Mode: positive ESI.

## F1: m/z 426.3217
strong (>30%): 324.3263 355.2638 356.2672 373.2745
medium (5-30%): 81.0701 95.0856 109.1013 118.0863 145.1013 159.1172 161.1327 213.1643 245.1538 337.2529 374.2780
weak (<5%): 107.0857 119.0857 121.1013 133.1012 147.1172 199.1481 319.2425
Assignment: Ion formula C24H44NO5+; adduct and structure open. Class: Steroids and steroid derivatives. RT 1.8 min.
Fragment ions: m/z 81.0701 C6H9+; m/z 95.0856 C7H11+; m/z 107.0857 C8H11+; m/z 109.1013 C8H13+; m/z 119.0857 C9H11+; m/z 121.1013 C9H13+; m/z 133.1012 C10H13+; m/z 145.1013 C11H13+; m/z 147.1172 C11H15+; m/z 159.1172 C12H15+; m/z 161.1327 C12H17+; m/z 199.1481 C15H19+; m/z 213.1643 C16H21+; m/z 324.3263 C21H42NO+; m/z 337.2529 C24H33O+; m/z 355.2638 C24H35O2+; m/z 373.2745 C24H37O3+

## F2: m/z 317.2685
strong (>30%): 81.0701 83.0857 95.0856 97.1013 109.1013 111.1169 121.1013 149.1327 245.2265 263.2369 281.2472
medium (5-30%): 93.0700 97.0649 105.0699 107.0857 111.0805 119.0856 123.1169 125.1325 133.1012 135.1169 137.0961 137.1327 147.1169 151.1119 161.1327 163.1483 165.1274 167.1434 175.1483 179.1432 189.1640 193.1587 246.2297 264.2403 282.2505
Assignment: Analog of 8-hydroxy-8-(3-octyloxiran-2-yl)octanoic acid (CCCCCCCCC1OC1C(O)CCCCCCC(=O)O); mass difference +2.0157, +H2. Formula C18H36O4, [M+H]+. Suggests two more hydrogens (a reduced form). The scaffold is a hypothesis. RT 1.9 min.
Fragment ions: m/z 81.0701 C6H9+; m/z 83.0857 C6H11+; m/z 93.0700 C7H9+; m/z 95.0856 C7H11+; m/z 97.0649 C6H9O+; m/z 97.1013 C7H13+; m/z 105.0699 C8H9+; m/z 107.0857 C8H11+; m/z 109.1013 C8H13+; m/z 111.0805 C7H11O+; m/z 111.1169 C8H15+; m/z 119.0856 C9H11+; m/z 121.1013 C9H13+; m/z 123.1169 C9H15+; m/z 125.1325 C9H17+; m/z 133.1012 C10H13+; m/z 135.1169 C10H15+; m/z 137.0961 C9H13O+; m/z 137.1327 C10H17+; m/z 147.1169 C11H15+; m/z 149.1327 C11H17+; m/z 151.1119 C10H15O+; m/z 161.1327 C12H17+; m/z 163.1483 C12H19+; m/z 165.1274 C11H17O+; m/z 167.1434 C11H19O+; m/z 245.2265 C18H29+; m/z 263.2369 C18H31O+; m/z 281.2472 C18H33O2+

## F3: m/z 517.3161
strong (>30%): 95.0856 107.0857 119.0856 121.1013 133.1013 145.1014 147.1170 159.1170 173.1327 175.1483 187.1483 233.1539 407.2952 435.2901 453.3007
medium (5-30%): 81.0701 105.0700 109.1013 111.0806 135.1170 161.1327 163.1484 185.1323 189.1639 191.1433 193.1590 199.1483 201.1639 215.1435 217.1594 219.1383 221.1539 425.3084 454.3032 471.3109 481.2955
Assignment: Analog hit: ilexgeninA | CC1CCC2(C(=O)O)CCC3(C)C(=CCC4C5(C)CCC(O)C(C)(C(=O)O)C5CCC43C)C2C1(C)O | [M+H]+ | delta +13.9793 | +O -H2. Ion C30H45O7+, neutral C30H44O7. Reads as CH2 oxidized to a carbonyl. Treat the relationship as a lead only. RT 1.8 min.
Fragment ions: m/z 81.0701 C6H9+; m/z 95.0856 C7H11+; m/z 105.0700 C8H9+; m/z 107.0857 C8H11+; m/z 109.1013 C8H13+; m/z 119.0856 C9H11+; m/z 121.1013 C9H13+; m/z 133.1013 C10H13+; m/z 135.1170 C10H15+; m/z 145.1014 C11H13+; m/z 147.1170 C11H15+; m/z 159.1170 C12H15+; m/z 161.1327 C12H17+; m/z 163.1484 C12H19+; m/z 173.1327 C13H17+; m/z 175.1483 C13H19+; m/z 185.1323 C14H17+; m/z 187.1483 C14H19+; m/z 189.1639 C14H21+; m/z 191.1433 C13H19O+; m/z 193.1590 C13H21O+; m/z 199.1483 C15H19+; m/z 201.1639 C15H21+; m/z 215.1435 C15H19O+; m/z 219.1383 C14H19O2+; m/z 221.1539 C14H21O2+; m/z 233.1539 C15H21O2+; m/z 407.2952 C28H39O2+; m/z 435.2901 C29H39O3+; m/z 453.3007 C29H41O4+; m/z 481.2955 C30H41O5+

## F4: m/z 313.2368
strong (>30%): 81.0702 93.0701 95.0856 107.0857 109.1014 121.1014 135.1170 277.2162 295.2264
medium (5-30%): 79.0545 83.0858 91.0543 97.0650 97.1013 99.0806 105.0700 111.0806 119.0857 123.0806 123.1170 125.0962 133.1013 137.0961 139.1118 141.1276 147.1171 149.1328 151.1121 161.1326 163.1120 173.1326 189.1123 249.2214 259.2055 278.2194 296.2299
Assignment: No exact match. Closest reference: FA 18:2;O3 ([M+H-H2O]+ 311.2217), shifted by +2.0157 (+H2). That gives C18H33O4+. Most simply two more hydrogens (a reduced form), position undetermined. The scaffold is a hypothesis. RT 1.9 min.
Fragment ions: m/z 79.0545 C6H7+; m/z 81.0702 C6H9+; m/z 83.0858 C6H11+; m/z 91.0543 C7H7+; m/z 93.0701 C7H9+; m/z 95.0856 C7H11+; m/z 97.0650 C6H9O+; m/z 97.1013 C7H13+; m/z 99.0806 C6H11O+; m/z 105.0700 C8H9+; m/z 107.0857 C8H11+; m/z 109.1014 C8H13+; m/z 111.0806 C7H11O+; m/z 119.0857 C9H11+; m/z 121.1014 C9H13+; m/z 123.0806 C8H11O+; m/z 123.1170 C9H15+; m/z 125.0962 C8H13O+; m/z 133.1013 C10H13+; m/z 135.1170 C10H15+; m/z 137.0961 C9H13O+; m/z 139.1118 C9H15O+; m/z 147.1171 C11H15+; m/z 149.1328 C11H17+; m/z 151.1121 C10H15O+; m/z 161.1326 C12H17+; m/z 163.1120 C11H15O+; m/z 259.2055 C18H27O+; m/z 277.2162 C18H29O2+; m/z 295.2264 C18H31O3+

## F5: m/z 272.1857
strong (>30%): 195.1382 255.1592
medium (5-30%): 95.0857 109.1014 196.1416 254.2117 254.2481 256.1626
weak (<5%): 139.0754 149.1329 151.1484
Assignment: Ion C14H26NO4+, likely [M+NH4]+ of C14H22O4; structure open. RT 1.8 min.
Ranked candidates for C14H22O4 [M+NH4]+: CCC1(C(C)C)OC(=O)C(=C(C)OC(C)=O)C1C: 0.08; CC(C)(C)CC(C)(C)C1=CC(=O)OC1CC(=O)O: 0.06; CCC1(CC)OC(=O)C(=C(C)OC(C)=O)C1(C)C: 0.05; other: 0.81
Fragment ions: m/z 95.0857 C7H11+; m/z 109.1014 C8H13+; m/z 139.0754 C8H11O2+; m/z 149.1329 C11H17+; m/z 151.1484 C11H19+; m/z 195.1382 C12H19O2+; m/z 255.1592 C14H23O4+

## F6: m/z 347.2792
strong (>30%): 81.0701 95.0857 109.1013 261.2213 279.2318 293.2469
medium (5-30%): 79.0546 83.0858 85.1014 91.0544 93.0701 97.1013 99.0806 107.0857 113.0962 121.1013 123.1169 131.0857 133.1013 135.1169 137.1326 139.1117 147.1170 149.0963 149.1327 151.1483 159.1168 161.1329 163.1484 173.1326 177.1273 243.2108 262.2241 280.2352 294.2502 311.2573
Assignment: Ion C19H39O5+, likely [M+H]+ of C19H38O5; structure open. RT 1.9 min.
Ranked candidates for C19H38O5 [M+H]+: methyl 9,10,18-trihydroxyoctadecanoate, COC(=O)CCCCCCCC(O)C(O)CCCCCCCCO: 0.04; 9,18-dihydroxy-10-methoxyoctadecanoic acid, COC(CCCCCCCCO)C(O)CCCCCCCC(=O)O: 0.04; 10,18-dihydroxy-9-methoxyoctadecanoic acid, COC(CCCCCCCC(=O)O)C(O)CCCCCCCCO: 0.04; other: 0.88
Fragment ions: m/z 79.0546 C6H7+; m/z 81.0701 C6H9+; m/z 83.0858 C6H11+; m/z 85.1014 C6H13+; m/z 91.0544 C7H7+; m/z 93.0701 C7H9+; m/z 95.0857 C7H11+; m/z 97.1013 C7H13+; m/z 99.0806 C6H11O+; m/z 107.0857 C8H11+; m/z 109.1013 C8H13+; m/z 113.0962 C7H13O+; m/z 121.1013 C9H13+; m/z 123.1169 C9H15+; m/z 131.0857 C10H11+; m/z 133.1013 C10H13+; m/z 135.1169 C10H15+; m/z 137.1326 C10H17+; m/z 139.1117 C9H15O+; m/z 147.1170 C11H15+; m/z 149.0963 C10H13O+; m/z 149.1327 C11H17+; m/z 151.1483 C11H19+; m/z 159.1168 C12H15+; m/z 161.1329 C12H17+; m/z 163.1484 C12H19+; m/z 173.1326 C13H17+; m/z 177.1273 C12H17O+; m/z 243.2108 C18H27+; m/z 261.2213 C18H29O+; m/z 279.2318 C18H31O2+; m/z 293.2469 C19H33O2+; m/z 311.2573 C19H35O3+

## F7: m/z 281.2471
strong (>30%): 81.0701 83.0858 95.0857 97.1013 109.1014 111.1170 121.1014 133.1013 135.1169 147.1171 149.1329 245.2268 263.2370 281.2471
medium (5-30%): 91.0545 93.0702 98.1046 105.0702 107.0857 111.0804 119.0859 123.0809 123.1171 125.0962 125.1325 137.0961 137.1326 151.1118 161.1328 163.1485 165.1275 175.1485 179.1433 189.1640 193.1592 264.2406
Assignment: Ion formula C18H33O2+; adduct and structure open. Class: Fatty Acyls. Co-elutes with F2, which gives this ion as a fragment: possibly formed in the source. RT 1.9 min.
Fragment ions: m/z 81.0701 C6H9+; m/z 83.0858 C6H11+; m/z 91.0545 C7H7+; m/z 93.0702 C7H9+; m/z 95.0857 C7H11+; m/z 97.1013 C7H13+; m/z 105.0702 C8H9+; m/z 107.0857 C8H11+; m/z 109.1014 C8H13+; m/z 111.0804 C7H11O+; m/z 111.1170 C8H15+; m/z 119.0859 C9H11+; m/z 121.1014 C9H13+; m/z 123.0809 C8H11O+; m/z 123.1171 C9H15+; m/z 125.0962 C8H13O+; m/z 125.1325 C9H17+; m/z 133.1013 C10H13+; m/z 135.1169 C10H15+; m/z 137.0961 C9H13O+; m/z 137.1326 C10H17+; m/z 147.1171 C11H15+; m/z 149.1329 C11H17+; m/z 151.1118 C10H15O+; m/z 163.1485 C12H19+; m/z 165.1275 C11H17O+; m/z 179.1433 C12H19O+; m/z 193.1592 C13H21O+; m/z 245.2268 C18H29+; m/z 263.2370 C18H31O+; m/z 281.2471 C18H33O2+ (precursor)

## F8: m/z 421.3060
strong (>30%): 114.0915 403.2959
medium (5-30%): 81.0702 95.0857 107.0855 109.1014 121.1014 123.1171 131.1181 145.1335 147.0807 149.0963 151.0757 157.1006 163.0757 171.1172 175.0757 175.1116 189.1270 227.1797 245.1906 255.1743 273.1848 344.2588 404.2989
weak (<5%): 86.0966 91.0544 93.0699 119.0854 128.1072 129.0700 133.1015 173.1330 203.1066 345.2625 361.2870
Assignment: Best ion formula, uncertain: C24H41N2O4+. RT 1.9 min.
Fragment ions: m/z 81.0702 C6H9+; m/z 86.0966 C5H12N+; m/z 91.0544 C7H7+; m/z 93.0699 C7H9+; m/z 95.0857 C7H11+; m/z 107.0855 C8H11+; m/z 109.1014 C8H13+; m/z 114.0915 C6H12NO+; m/z 119.0854 C9H11+; m/z 121.1014 C9H13+; m/z 123.1171 C9H15+; m/z 128.1072 C7H14NO+; m/z 129.0700 C10H9+; m/z 131.1181 C6H15N2O+; m/z 133.1015 C10H13+; m/z 145.1335 C7H17N2O+; m/z 147.0807 C10H11O+; m/z 149.0963 C10H13O+; m/z 151.0757 C9H11O2+; m/z 157.1006 C12H13+; m/z 163.0757 C10H11O2+; m/z 171.1172 C13H15+; m/z 173.1330 C13H17+; m/z 175.0757 C11H11O2+; m/z 175.1116 C12H15O+; m/z 189.1270 C13H17O+; m/z 203.1066 C13H15O2+; m/z 227.1797 C17H23+; m/z 245.1906 C17H25O+; m/z 273.1848 C18H25O2+; m/z 344.2588 C22H34NO2+; m/z 361.2870 C22H37N2O2+; m/z 403.2959 C24H39N2O3+

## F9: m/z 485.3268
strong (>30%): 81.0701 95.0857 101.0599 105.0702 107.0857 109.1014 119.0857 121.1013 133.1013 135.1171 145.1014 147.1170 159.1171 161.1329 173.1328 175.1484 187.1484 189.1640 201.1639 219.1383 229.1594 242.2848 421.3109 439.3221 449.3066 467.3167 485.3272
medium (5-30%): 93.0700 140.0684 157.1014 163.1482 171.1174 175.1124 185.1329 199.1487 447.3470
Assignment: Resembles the [M+H-H2O]+ spectrum of Asiatic Acid (CC1CCC2(C(=O)O)CCC3(C)C(=CCC4C5(C)CC(O)C(O)C(C)(CO)C5CCC43C)C2C1C, m/z 471.3469); the precursor differs by +O -H2. That gives C30H45O5+. Likely change: CH2 oxidized to a carbonyl. The link is tentative. RT 1.9 min.
Fragment ions: m/z 81.0701 C6H9+; m/z 93.0700 C7H9+; m/z 95.0857 C7H11+; m/z 105.0702 C8H9+; m/z 107.0857 C8H11+; m/z 109.1014 C8H13+; m/z 119.0857 C9H11+; m/z 121.1013 C9H13+; m/z 133.1013 C10H13+; m/z 135.1171 C10H15+; m/z 145.1014 C11H13+; m/z 147.1170 C11H15+; m/z 157.1014 C12H13+; m/z 159.1171 C12H15+; m/z 161.1329 C12H17+; m/z 163.1482 C12H19+; m/z 171.1174 C13H15+; m/z 173.1328 C13H17+; m/z 175.1124 C12H15O+; m/z 175.1484 C13H19+; m/z 187.1484 C14H19+; m/z 189.1640 C14H21+; m/z 199.1487 C15H19+; m/z 201.1639 C15H21+; m/z 219.1383 C14H19O2+; m/z 229.1594 C16H21O+; m/z 421.3109 C29H41O2+; m/z 439.3221 C29H43O3+; m/z 449.3066 C30H41O3+; m/z 467.3167 C30H43O4+; m/z 485.3272 C30H45O5+ (precursor)

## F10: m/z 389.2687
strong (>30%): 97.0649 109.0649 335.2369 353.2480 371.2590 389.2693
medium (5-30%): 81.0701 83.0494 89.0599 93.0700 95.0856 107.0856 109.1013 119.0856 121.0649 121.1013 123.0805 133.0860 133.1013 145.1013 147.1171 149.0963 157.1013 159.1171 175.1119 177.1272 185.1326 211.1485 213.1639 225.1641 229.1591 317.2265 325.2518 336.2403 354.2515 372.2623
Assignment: Ion formula C24H37O4+; adduct and structure open. RT 1.9 min.
Fragment ions: m/z 81.0701 C6H9+; m/z 83.0494 C5H7O+; m/z 93.0700 C7H9+; m/z 95.0856 C7H11+; m/z 97.0649 C6H9O+; m/z 107.0856 C8H11+; m/z 109.0649 C7H9O+; m/z 109.1013 C8H13+; m/z 119.0856 C9H11+; m/z 121.0649 C8H9O+; m/z 121.1013 C9H13+; m/z 123.0805 C8H11O+; m/z 133.1013 C10H13+; m/z 145.1013 C11H13+; m/z 147.1171 C11H15+; m/z 149.0963 C10H13O+; m/z 157.1013 C12H13+; m/z 159.1171 C12H15+; m/z 175.1119 C12H15O+; m/z 177.1272 C12H17O+; m/z 185.1326 C14H17+; m/z 211.1485 C16H19+; m/z 213.1639 C16H21+; m/z 225.1641 C17H21+; m/z 229.1591 C16H21O+; m/z 317.2265 C24H29+; m/z 325.2518 C23H33O+; m/z 335.2369 C24H31O+; m/z 353.2480 C24H33O2+; m/z 371.2590 C24H35O3+; m/z 389.2693 C24H37O4+ (precursor)

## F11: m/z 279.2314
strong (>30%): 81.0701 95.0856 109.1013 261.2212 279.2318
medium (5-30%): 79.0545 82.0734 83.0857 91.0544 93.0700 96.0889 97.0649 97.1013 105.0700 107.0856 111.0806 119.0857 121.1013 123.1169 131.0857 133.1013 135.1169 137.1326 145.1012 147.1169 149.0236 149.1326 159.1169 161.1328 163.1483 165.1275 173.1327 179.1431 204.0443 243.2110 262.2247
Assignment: Ion formula C18H31O2+; adduct and structure open. May be an in-source fragment of F6. RT 1.9 min.
Fragment ions: m/z 79.0545 C6H7+; m/z 81.0701 C6H9+; m/z 83.0857 C6H11+; m/z 91.0544 C7H7+; m/z 93.0700 C7H9+; m/z 95.0856 C7H11+; m/z 97.0649 C6H9O+; m/z 97.1013 C7H13+; m/z 105.0700 C8H9+; m/z 107.0856 C8H11+; m/z 109.1013 C8H13+; m/z 111.0806 C7H11O+; m/z 119.0857 C9H11+; m/z 121.1013 C9H13+; m/z 123.1169 C9H15+; m/z 131.0857 C10H11+; m/z 133.1013 C10H13+; m/z 135.1169 C10H15+; m/z 137.1326 C10H17+; m/z 145.1012 C11H13+; m/z 147.1169 C11H15+; m/z 149.1326 C11H17+; m/z 161.1328 C12H17+; m/z 163.1483 C12H19+; m/z 165.1275 C11H17O+; m/z 179.1431 C12H19O+; m/z 243.2110 C18H27+; m/z 261.2212 C18H29O+; m/z 279.2318 C18H31O2+ (precursor)

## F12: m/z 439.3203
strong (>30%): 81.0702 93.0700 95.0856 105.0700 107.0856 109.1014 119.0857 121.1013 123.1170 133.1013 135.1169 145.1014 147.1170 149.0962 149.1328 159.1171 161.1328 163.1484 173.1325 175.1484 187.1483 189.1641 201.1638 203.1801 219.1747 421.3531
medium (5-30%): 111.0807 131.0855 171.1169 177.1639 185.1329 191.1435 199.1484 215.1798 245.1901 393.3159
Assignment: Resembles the [M+H-H2O]+ spectrum of 3-Hydroxy-11-ursen-28,13-olide (CC1CCC23CCC4(C)C5(C)CCC6C(C)(C)C(O)CCC6(C)C5C=CC4(OC2=O)C3C1C, m/z 437.3414); the precursor differs by +O -CH2. Ion formula C29H43O3+. The link is tentative. Co-elutes with F9, which gives this ion as a fragment: possibly formed in the source. RT 1.8 min.
Fragment ions: m/z 81.0702 C6H9+; m/z 93.0700 C7H9+; m/z 95.0856 C7H11+; m/z 105.0700 C8H9+; m/z 107.0856 C8H11+; m/z 109.1014 C8H13+; m/z 111.0807 C7H11O+; m/z 119.0857 C9H11+; m/z 121.1013 C9H13+; m/z 123.1170 C9H15+; m/z 131.0855 C10H11+; m/z 133.1013 C10H13+; m/z 135.1169 C10H15+; m/z 145.1014 C11H13+; m/z 147.1170 C11H15+; m/z 149.0962 C10H13O+; m/z 149.1328 C11H17+; m/z 159.1171 C12H15+; m/z 161.1328 C12H17+; m/z 163.1484 C12H19+; m/z 171.1169 C13H15+; m/z 173.1325 C13H17+; m/z 175.1484 C13H19+; m/z 177.1639 C13H21+; m/z 185.1329 C14H17+; m/z 187.1483 C14H19+; m/z 189.1641 C14H21+; m/z 191.1435 C13H19O+; m/z 199.1484 C15H19+; m/z 201.1638 C15H21+; m/z 203.1801 C15H23+; m/z 215.1798 C16H23+; m/z 245.1901 C17H25O+; m/z 393.3159 C28H41O+

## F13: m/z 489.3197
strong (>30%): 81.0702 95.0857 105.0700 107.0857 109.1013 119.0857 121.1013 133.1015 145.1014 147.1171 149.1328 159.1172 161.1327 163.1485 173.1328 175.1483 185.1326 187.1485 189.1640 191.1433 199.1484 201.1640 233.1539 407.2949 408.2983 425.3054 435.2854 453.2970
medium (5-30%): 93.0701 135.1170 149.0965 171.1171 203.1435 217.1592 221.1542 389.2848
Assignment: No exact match. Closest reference: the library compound, CC1CCC2(C(=O)O)CCC3(C)C(=CCC4C5(C)C(O)C(O)C(O)C(C)(C)C5CCC43C)C2C1(C)O ([M+H]+ 505.3524), shifted by -16.0313 (-CH4). Formula C29H44O6, [M+H]+. Treat the relationship as a lead only. RT 1.8 min.
Fragment ions: m/z 93.0701 C7H9+; m/z 95.0857 C7H11+; m/z 105.0700 C8H9+; m/z 107.0857 C8H11+; m/z 119.0857 C9H11+; m/z 121.1013 C9H13+; m/z 133.1015 C10H13+; m/z 135.1170 C10H15+; m/z 145.1014 C11H13+; m/z 147.1171 C11H15+; m/z 149.1328 C11H17+; m/z 159.1172 C12H15+; m/z 161.1327 C12H17+; m/z 163.1485 C12H19+; m/z 171.1171 C13H15+; m/z 173.1328 C13H17+; m/z 175.1483 C13H19+; m/z 185.1326 C14H17+; m/z 187.1485 C14H19+; m/z 189.1640 C14H21+; m/z 191.1433 C13H19O+; m/z 199.1484 C15H19+; m/z 201.1640 C15H21+; m/z 203.1435 C14H19O+; m/z 217.1592 C15H21O+; m/z 389.2848 C28H37O+; m/z 407.2949 C28H39O2+; m/z 425.3054 C28H41O3+

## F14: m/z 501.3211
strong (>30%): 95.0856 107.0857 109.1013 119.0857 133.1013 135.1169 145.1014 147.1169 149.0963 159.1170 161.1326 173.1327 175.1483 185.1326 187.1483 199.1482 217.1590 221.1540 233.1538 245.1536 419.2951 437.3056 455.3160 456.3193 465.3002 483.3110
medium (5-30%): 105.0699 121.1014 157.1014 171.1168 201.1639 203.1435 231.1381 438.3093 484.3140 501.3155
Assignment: Level 3: related to the [M+H]+ ion of ilexgeninA, CC1CCC2(C(=O)O)CCC3(C)C(=CCC4C5(C)CCC(O)C(C)(C(=O)O)C5CCC43C)C2C1(C)O, with -H2 (-2.0157 Da). So [M+H]+ of C30H44O6. The link is tentative. RT 1.9 min.
Fragment ions: m/z 95.0856 C7H11+; m/z 105.0699 C8H9+; m/z 107.0857 C8H11+; m/z 109.1013 C8H13+; m/z 119.0857 C9H11+; m/z 121.1014 C9H13+; m/z 133.1013 C10H13+; m/z 135.1169 C10H15+; m/z 145.1014 C11H13+; m/z 147.1169 C11H15+; m/z 157.1014 C12H13+; m/z 159.1170 C12H15+; m/z 161.1326 C12H17+; m/z 171.1168 C13H15+; m/z 173.1327 C13H17+; m/z 175.1483 C13H19+; m/z 185.1326 C14H17+; m/z 187.1483 C14H19+; m/z 199.1482 C15H19+; m/z 201.1639 C15H21+; m/z 217.1590 C15H21O+; m/z 221.1540 C14H21O2+; m/z 245.1536 C16H21O2+; m/z 419.2951 C29H39O2+; m/z 437.3056 C29H41O3+; m/z 465.3002 C30H41O4+; m/z 483.3110 C30H43O5+

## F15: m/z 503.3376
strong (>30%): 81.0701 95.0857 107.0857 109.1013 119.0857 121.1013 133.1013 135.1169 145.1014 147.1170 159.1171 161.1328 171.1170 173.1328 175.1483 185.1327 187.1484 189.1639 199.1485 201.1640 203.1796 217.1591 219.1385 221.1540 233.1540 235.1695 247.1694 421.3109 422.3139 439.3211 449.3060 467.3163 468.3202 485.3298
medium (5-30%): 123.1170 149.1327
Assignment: Ion C30H47O6+, likely [M+H]+ of C30H46O6; structure open. RT 1.8 min.
Fragment ions: m/z 81.0701 C6H9+; m/z 95.0857 C7H11+; m/z 107.0857 C8H11+; m/z 109.1013 C8H13+; m/z 119.0857 C9H11+; m/z 121.1013 C9H13+; m/z 123.1170 C9H15+; m/z 133.1013 C10H13+; m/z 135.1169 C10H15+; m/z 145.1014 C11H13+; m/z 147.1170 C11H15+; m/z 149.1327 C11H17+; m/z 159.1171 C12H15+; m/z 161.1328 C12H17+; m/z 171.1170 C13H15+; m/z 173.1328 C13H17+; m/z 175.1483 C13H19+; m/z 185.1327 C14H17+; m/z 187.1484 C14H19+; m/z 189.1639 C14H21+; m/z 199.1485 C15H19+; m/z 201.1640 C15H21+; m/z 203.1796 C15H23+; m/z 217.1591 C15H21O+; m/z 219.1385 C14H19O2+; m/z 221.1540 C14H21O2+; m/z 233.1540 C15H21O2+; m/z 235.1695 C15H23O2+; m/z 247.1694 C16H23O2+; m/z 421.3109 C29H41O2+; m/z 439.3211 C29H43O3+; m/z 449.3060 C30H41O3+; m/z 467.3163 C30H43O4+; m/z 485.3298 C30H45O5+

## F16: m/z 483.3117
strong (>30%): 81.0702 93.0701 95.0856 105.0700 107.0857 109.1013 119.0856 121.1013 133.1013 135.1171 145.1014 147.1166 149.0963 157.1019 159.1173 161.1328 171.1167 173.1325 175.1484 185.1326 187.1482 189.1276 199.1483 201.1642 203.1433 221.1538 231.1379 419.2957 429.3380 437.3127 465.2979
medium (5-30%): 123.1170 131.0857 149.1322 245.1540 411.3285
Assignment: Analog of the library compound (C#CCOC(=O)C1(C)CCC2(C)CCC3(C)C(=C2C1)CC(=O)C1C2(C)CCC(OC(C)=O)C(C)(C)C2CCC13C); mass difference -68.0626, -C5H8. Ion C30H43O5+, neutral C30H42O5. Treat the relationship as a lead only. Co-elutes with F14, which gives this ion as a fragment: possibly formed in the source. RT 1.9 min.
Fragment ions: m/z 81.0702 C6H9+; m/z 93.0701 C7H9+; m/z 95.0856 C7H11+; m/z 105.0700 C8H9+; m/z 107.0857 C8H11+; m/z 109.1013 C8H13+; m/z 119.0856 C9H11+; m/z 121.1013 C9H13+; m/z 123.1170 C9H15+; m/z 131.0857 C10H11+; m/z 133.1013 C10H13+; m/z 135.1171 C10H15+; m/z 145.1014 C11H13+; m/z 147.1166 C11H15+; m/z 149.0963 C10H13O+; m/z 149.1322 C11H17+; m/z 157.1019 C12H13+; m/z 159.1173 C12H15+; m/z 161.1328 C12H17+; m/z 171.1167 C13H15+; m/z 173.1325 C13H17+; m/z 175.1484 C13H19+; m/z 185.1326 C14H17+; m/z 187.1482 C14H19+; m/z 199.1483 C15H19+; m/z 201.1642 C15H21+; m/z 203.1433 C14H19O+

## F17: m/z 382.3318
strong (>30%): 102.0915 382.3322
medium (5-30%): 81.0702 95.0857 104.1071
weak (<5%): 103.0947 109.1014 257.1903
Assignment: Ion formula C23H44NO3+; adduct and structure open. RT 1.9 min.
Fragment ions: m/z 81.0702 C6H9+; m/z 95.0857 C7H11+; m/z 102.0915 C5H12NO+; m/z 104.1071 C5H14NO+; m/z 109.1014 C8H13+; m/z 382.3322 C23H44NO3+ (precursor)

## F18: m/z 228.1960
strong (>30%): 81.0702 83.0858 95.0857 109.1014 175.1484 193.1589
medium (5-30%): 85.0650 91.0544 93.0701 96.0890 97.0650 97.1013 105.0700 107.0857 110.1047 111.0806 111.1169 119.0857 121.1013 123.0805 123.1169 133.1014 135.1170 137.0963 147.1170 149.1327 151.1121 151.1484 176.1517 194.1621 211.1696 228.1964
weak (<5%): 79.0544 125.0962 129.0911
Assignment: Ion formula C13H26NO2+; adduct and structure open. Class: Fatty Acyls. RT 1.8 min.
Fragment ions: m/z 79.0544 C6H7+; m/z 81.0702 C6H9+; m/z 83.0858 C6H11+; m/z 85.0650 C5H9O+; m/z 91.0544 C7H7+; m/z 93.0701 C7H9+; m/z 95.0857 C7H11+; m/z 97.0650 C6H9O+; m/z 97.1013 C7H13+; m/z 105.0700 C8H9+; m/z 107.0857 C8H11+; m/z 109.1014 C8H13+; m/z 111.0806 C7H11O+; m/z 111.1169 C8H15+; m/z 119.0857 C9H11+; m/z 121.1013 C9H13+; m/z 123.0805 C8H11O+; m/z 123.1169 C9H15+; m/z 125.0962 C8H13O+; m/z 129.0911 C7H13O2+; m/z 133.1014 C10H13+; m/z 135.1170 C10H15+; m/z 147.1170 C11H15+; m/z 149.1327 C11H17+; m/z 151.1121 C10H15O+; m/z 151.1484 C11H19+; m/z 175.1484 C13H19+; m/z 193.1589 C13H21O+; m/z 211.1696 C13H23O2+; m/z 228.1964 C13H26NO2+ (precursor)

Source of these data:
Instrument: Q Exactive
Method: C18 UHPLC, Q Exactive, positive mode
Run type: blank
Title: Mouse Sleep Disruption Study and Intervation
Tags: Sleep Disruption
Accession: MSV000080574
